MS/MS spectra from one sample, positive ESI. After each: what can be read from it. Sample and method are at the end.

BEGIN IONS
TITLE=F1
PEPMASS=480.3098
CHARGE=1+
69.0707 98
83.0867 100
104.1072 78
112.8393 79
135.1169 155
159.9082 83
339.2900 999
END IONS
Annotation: Lipid: LPE 18:1 (C23H46NO7P, [M+H]+). RT 1.6 min. Collision energy 30.
Peaks: 69.0707 = C5H9+ | 83.0867 = C6H11+ | 135.1169 = C10H15+

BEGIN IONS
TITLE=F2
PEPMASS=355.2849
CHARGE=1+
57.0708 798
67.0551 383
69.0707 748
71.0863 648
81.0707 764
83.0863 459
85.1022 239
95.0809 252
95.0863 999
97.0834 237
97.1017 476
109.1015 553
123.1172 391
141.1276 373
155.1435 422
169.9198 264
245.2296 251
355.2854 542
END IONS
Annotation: The ion is C21H39O4+. Estimated probability 1.00. RT 1.6 min. Collision energy 30.
Peaks: 57.0708 = C4H9+ | 67.0551 = C5H7+ | 69.0707 = C5H9+ | 71.0863 = C5H11+ | 81.0707 = C6H9+ | 83.0863 = C6H11+ | 85.1022 = C6H13+ | 95.0863 = C7H11+ | 97.1017 = C7H13+ | 109.1015 = C8H13+ | 123.1172 = C9H15+ | 141.1276 = C9H17O+ | 155.1435 = C10H19O+ | 355.2854 = C21H39O4+ (precursor)

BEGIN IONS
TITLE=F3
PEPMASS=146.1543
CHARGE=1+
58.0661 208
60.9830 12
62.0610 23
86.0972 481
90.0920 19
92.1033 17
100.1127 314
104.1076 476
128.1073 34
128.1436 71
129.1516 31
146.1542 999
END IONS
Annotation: C8H20NO+; most likely C8H19NO as [M+H]+. No structure assigned. Class: Organonitrogen compounds. Estimated probability 0.90. RT 1.6 min. Collision energy 30.
Peaks: 58.0661 = C3H8N+ (loss of C5H12O) | 62.0610 = C2H8NO+ (loss of C6H12) | 86.0972 = C5H12N+ (loss of C3H8O) | 100.1127 = C6H14N+ (loss of C2H6O) | 104.1076 = C5H14NO+ (loss of C3H6) | 128.1436 = C8H18N+ (loss of H2O) | 146.1542 = C8H20NO+ (precursor)
Ranked candidates for C8H19NO [M+H]+: N-ethyl-N-propylpropan-1-amine oxide, CCC[N+]([O-])(CC)CCC (31%) | CCCC[N+](C)([O-])CCC (in silico) (6%) | none of these (63%)

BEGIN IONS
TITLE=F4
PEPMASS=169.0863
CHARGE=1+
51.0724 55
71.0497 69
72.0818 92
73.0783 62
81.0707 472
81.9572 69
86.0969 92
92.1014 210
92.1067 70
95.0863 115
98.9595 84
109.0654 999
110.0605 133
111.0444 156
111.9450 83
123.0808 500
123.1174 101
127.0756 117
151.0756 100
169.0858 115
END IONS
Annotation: C9H13O3+; most likely C9H12O3 as [M+H]+. No structure assigned. Estimated probability 0.91. RT 1.6 min. Collision energy 30.
Peaks: 71.0497 = C4H7O+ (loss of C5H6O2) | 81.0707 = C6H9+ (loss of C3H4O3) | 95.0863 = C7H11+ (loss of C2H2O3) | 109.0654 = C7H9O+ (loss of C2H4O2) | 111.0444 = C6H7O2+ (loss of C3H6O) | 123.0808 = C8H11O+ (loss of CH2O2) | 127.0756 = C7H11O2+ (loss of C2H2O) | 151.0756 = C9H11O2+ (loss of H2O) | 169.0858 = C9H13O3+ (precursor)
Ranked candidates for C9H12O3 [M+H]+: 3-methyl-2-(3-oxobutyl)-2H-furan-5-one, CC(=O)CCC1OC(=O)C=C1C (40%) | 3,5-dimethyl-5-(2-oxopropyl)furan-2-one, CC(=O)CC1(C)C=C(C)C(=O)O1 (10%) | CC(=O)CCC1=C(C)COC1=O (in silico) (5%) | none of these (45%)

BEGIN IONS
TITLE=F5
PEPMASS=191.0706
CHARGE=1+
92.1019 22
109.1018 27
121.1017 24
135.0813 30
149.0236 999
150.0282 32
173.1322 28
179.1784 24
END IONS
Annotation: The ion is C11H11O3+. Estimated probability 0.96. RT 1.6 min. Collision energy 30.
Peaks: 149.0236 = C8H5O3+ (loss of C3H6)
Ranked candidates for C11H12O4 [M+H-H2O]+: 2-propoxycarbonylbenzoic acid, CCCOC(=O)c1ccccc1C(=O)O (19%) | none of these (81%)

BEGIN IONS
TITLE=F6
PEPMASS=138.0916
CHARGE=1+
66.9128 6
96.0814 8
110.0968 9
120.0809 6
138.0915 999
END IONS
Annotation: The ion is C8H12NO+. Estimated probability 0.96. RT 1.6 min. Collision energy 30.
Peaks: 96.0814 = C6H10N+ (loss of C2H2O) | 110.0968 = C7H12N+ (loss of CO) | 120.0809 = C8H10N+ (loss of H2O) | 138.0915 = C8H12NO+ (precursor)
Ranked candidates for C8H11NO [M+H]+: 1,2,3,4,5,6-hexahydro-7H-cyclopenta[b]pyridin-7-one, O=C1CCC2=C1NCCC2 (28%) | 6-ethylidene-5-methylidenepiperidin-2-one, C=C1CCC(=O)NC1=CC (4%) | 2,3,5,7-tetrahydro-1H-indolizin-6-one, O=C1CC=C2CCCN2C1 (4%) | none of these (64%)

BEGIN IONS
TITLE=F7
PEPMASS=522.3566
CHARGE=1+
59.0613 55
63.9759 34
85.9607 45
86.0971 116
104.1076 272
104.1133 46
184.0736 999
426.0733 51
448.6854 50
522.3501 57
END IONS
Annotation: lysophosphatidylcholine; LPC 18:1; C26H52NO7P; [M+H]+. The chain is known only by its carbons and double bonds. RT 1.6 min. Collision energy 30.
Peaks: 86.0971 = C5H12N+ | 104.1076 = C5H14NO+ | 184.0736 = C5H15NO4P+

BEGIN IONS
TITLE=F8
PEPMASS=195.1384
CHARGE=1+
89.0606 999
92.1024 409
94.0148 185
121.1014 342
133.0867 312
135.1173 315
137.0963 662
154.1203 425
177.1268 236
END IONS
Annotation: C12H19O2+; most likely C12H18O2 as [M+H]+. No structure assigned. Estimated probability 0.97. RT 1.7 min. Collision energy 30.
Peaks: 121.1014 = C9H13+ (loss of C3H6O2) | 135.1173 = C10H15+ (loss of C2H4O2) | 137.0963 = C9H13O+ (loss of C3H6O)
Ranked candidates for C12H18O2 [M+H]+: C=C(C)C1CC=C(C)C(OC(C)=O)C1 (10%) | none of these (90%)

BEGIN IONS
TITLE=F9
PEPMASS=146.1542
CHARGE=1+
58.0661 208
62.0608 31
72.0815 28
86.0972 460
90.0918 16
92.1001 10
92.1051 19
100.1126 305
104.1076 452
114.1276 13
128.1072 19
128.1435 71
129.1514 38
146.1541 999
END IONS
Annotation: C8H20NO+; most likely C8H19NO as [M+H]+. No structure assigned. Class: Organonitrogen compounds. Estimated probability 0.90. RT 1.7 min. Collision energy 30.
Peaks: 58.0661 = C3H8N+ (loss of C5H12O) | 62.0608 = C2H8NO+ (loss of C6H12) | 72.0815 = C4H10N+ (loss of C4H10O) | 86.0972 = C5H12N+ (loss of C3H8O) | 100.1126 = C6H14N+ (loss of C2H6O) | 104.1076 = C5H14NO+ (loss of C3H6) | 128.1435 = C8H18N+ (loss of H2O) | 146.1541 = C8H20NO+ (precursor)
Ranked candidates for C8H19NO [M+H]+: N-ethyl-N-propylpropan-1-amine oxide, CCC[N+]([O-])(CC)CCC (31%) | CCCC[N+](C)([O-])CCC (in silico) (6%) | none of these (63%)

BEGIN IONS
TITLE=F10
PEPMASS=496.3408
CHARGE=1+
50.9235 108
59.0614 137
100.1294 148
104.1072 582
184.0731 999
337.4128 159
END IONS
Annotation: LPC 16:0, C24H50NO7P, [M+H]+; lysophosphatidylcholine by its class-specific fragments. Branching and the place of the chain on the backbone are not determined. RT 1.7 min. Collision energy 30.
Peaks: 104.1072 = C5H14NO+

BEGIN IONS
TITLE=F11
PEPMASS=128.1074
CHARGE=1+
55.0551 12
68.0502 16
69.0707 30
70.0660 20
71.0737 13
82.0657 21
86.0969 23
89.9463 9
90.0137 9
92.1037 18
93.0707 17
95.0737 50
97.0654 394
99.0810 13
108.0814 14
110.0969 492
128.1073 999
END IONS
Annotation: C7H14NO+; most likely C7H13NO as [M+H]+. No structure assigned. Estimated probability 0.91. RT 1.8 min. Collision energy 30.
Peaks: 69.0707 = C5H9+ (loss of C2H5NO) | 70.0660 = C4H8N+ (loss of C3H6O) | 82.0657 = C5H8N+ (loss of C2H6O) | 86.0969 = C5H12N+ (loss of C2H2O) | 97.0654 = C6H9O+ (loss of CH5N) | 110.0969 = C7H12N+ (loss of H2O) | 128.1073 = C7H14NO+ (precursor)
Ranked candidates for C7H13NO [M+H]+: 5-methyliminohexan-2-one, CN=C(C)CCC(C)=O (21%) | none of these (79%)

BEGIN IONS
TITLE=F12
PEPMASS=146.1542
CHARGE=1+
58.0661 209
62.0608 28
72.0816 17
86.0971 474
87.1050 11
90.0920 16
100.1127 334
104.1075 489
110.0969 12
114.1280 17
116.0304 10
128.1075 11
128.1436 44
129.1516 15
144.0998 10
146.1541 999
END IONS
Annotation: C8H20NO+; most likely C8H19NO as [M+H]+. No structure assigned. Class: Organonitrogen compounds. Estimated probability 0.90. RT 1.9 min. Collision energy 30.
Peaks: 58.0661 = C3H8N+ (loss of C5H12O) | 62.0608 = C2H8NO+ (loss of C6H12) | 86.0971 = C5H12N+ (loss of C3H8O) | 100.1127 = C6H14N+ (loss of C2H6O) | 104.1075 = C5H14NO+ (loss of C3H6) | 128.1436 = C8H18N+ (loss of H2O) | 146.1541 = C8H20NO+ (precursor)
Ranked candidates for C8H19NO [M+H]+: N-ethyl-N-propylpropan-1-amine oxide, CCC[N+]([O-])(CC)CCC (31%) | CCCC[N+](C)([O-])CCC (in silico) (6%) | none of these (63%)

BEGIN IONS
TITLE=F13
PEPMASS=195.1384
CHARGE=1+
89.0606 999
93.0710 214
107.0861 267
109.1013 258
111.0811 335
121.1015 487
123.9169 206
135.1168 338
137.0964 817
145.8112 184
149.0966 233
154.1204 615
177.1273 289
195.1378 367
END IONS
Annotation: C12H19O2+; most likely C12H18O2 as [M+H]+. No structure assigned. Estimated probability 0.95. RT 1.9 min. Collision energy 30.
Peaks: 93.0710 = C7H9+ (loss of C5H10O2) | 107.0861 = C8H11+ (loss of C4H8O2) | 109.1013 = C8H13+ (loss of C4H6O2) | 111.0811 = C7H11O+ (loss of C5H8O) | 121.1015 = C9H13+ (loss of C3H6O2) | 135.1168 = C10H15+ (loss of C2H4O2) | 137.0964 = C9H13O+ (loss of C3H6O) | 149.0966 = C10H13O+ (loss of C2H6O) | 195.1378 = C12H19O2+ (precursor)
Ranked candidates for C12H18O2 [M+H]+: C=C(C)C1CC=C(C)C(OC(C)=O)C1 (10%) | none of these (90%)

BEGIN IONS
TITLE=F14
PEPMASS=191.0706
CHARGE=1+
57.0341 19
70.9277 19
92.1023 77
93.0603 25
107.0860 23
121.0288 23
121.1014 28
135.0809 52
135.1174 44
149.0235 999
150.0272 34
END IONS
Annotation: The ion is C11H11O3+. Estimated probability 0.96. RT 1.9 min. Collision energy 30.
Peaks: 135.0809 = C9H11O+ (loss of C2O2) | 149.0235 = C8H5O3+ (loss of C3H6)
Ranked candidates for C11H12O4 [M+H-H2O]+: 2-propoxycarbonylbenzoic acid, CCCOC(=O)c1ccccc1C(=O)O (19%) | none of these (81%)

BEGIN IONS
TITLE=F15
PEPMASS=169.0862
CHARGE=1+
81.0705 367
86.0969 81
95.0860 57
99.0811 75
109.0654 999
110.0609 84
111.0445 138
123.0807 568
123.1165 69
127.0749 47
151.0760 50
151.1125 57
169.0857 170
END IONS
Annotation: The ion is C9H13O3+. Estimated probability 1.00. RT 1.9 min. Collision energy 30.
Peaks: 81.0705 = C6H9+ (loss of C3H4O3) | 95.0860 = C7H11+ (loss of C2H2O3) | 99.0811 = C6H11O+ (loss of C3H2O2) | 109.0654 = C7H9O+ (loss of C2H4O2) | 111.0445 = C6H7O2+ (loss of C3H6O) | 123.0807 = C8H11O+ (loss of CH2O2) | 151.0760 = C9H11O2+ (loss of H2O) | 169.0857 = C9H13O3+ (precursor)

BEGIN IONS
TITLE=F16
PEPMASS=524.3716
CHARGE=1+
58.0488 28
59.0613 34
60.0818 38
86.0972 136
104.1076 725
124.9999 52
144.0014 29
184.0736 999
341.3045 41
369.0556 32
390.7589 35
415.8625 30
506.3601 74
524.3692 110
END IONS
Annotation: Fragments are those of a lysophosphatidylcholine. Mass fits LPC 18:0, C26H54NO7P, as [M+H]+. RT 1.9 min. Collision energy 30.
Peaks: 86.0972 = C5H12N+ | 104.1076 = C5H14NO+ | 124.9999 = C2H6O4P+ | 184.0736 = C5H15NO4P+ | 524.3692 = C26H55NO7P+ (precursor)

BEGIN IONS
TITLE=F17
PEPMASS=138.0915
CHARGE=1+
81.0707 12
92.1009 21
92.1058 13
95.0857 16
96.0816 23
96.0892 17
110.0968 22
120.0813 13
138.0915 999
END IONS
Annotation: The ion is C8H12NO+. Estimated probability 0.99. RT 1.9 min. Collision energy 30.
Peaks: 81.0707 = C6H9+ (loss of C2H3NO) | 95.0857 = C7H11+ (loss of HNCO) | 96.0816 = C6H10N+ (loss of C2H2O) | 110.0968 = C7H12N+ (loss of CO) | 120.0813 = C8H10N+ (loss of H2O) | 138.0915 = C8H12NO+ (precursor)

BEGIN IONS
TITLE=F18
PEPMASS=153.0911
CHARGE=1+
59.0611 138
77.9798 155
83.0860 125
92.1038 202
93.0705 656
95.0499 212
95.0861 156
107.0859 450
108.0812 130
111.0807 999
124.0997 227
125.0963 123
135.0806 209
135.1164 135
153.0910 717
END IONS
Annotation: The ion is C9H13O2+. Estimated probability 1.00. RT 2.0 min. Collision energy 30.
Peaks: 83.0860 = C6H11+ (loss of C3H2O2) | 93.0705 = C7H9+ (loss of C2H4O2) | 95.0499 = C6H7O+ (loss of C3H6O) | 95.0861 = C7H11+ (loss of C2H2O2) | 107.0859 = C8H11+ (loss of CH2O2) | 111.0807 = C7H11O+ (loss of C2H2O) | 125.0963 = C8H13O+ (loss of CO) | 135.0806 = C9H11O+ (loss of H2O) | 153.0910 = C9H13O2+ (precursor)

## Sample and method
Organism or sample type: Homo sapiens
Instrument: Thermo Q Exactive Orbitrap
Sample metadata: material: melanoma cells; extract: methanol; strain: A375; method: positive ion mode, C18 reversed phase; chromatography: Reversed phase; Phenomenex Kinetex C18 (30 x 2.1mm,1.7 um)
Dataset: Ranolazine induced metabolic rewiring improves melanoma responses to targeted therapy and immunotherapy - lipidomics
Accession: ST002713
